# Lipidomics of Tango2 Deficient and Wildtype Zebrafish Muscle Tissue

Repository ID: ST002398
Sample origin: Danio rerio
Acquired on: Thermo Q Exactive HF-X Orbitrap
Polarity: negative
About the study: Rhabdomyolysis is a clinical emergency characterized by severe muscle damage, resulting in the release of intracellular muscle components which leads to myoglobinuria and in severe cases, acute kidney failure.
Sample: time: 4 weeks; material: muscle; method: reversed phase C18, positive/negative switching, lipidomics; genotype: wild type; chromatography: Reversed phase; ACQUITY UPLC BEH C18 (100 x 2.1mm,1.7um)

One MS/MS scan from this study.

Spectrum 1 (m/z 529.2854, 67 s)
[529.2850, 100] precursor; [96.9592, 10] CH2FS2-; [201.2230, 1]; [170.1669, 1] C9H20N3-; [432.0907, 1]; [221.1089, 1] C15H13N2-

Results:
1 (529.2854): Formula C29H43FN4S2 ([M-H]-), rings plus double bonds: 10. No structure assigned.
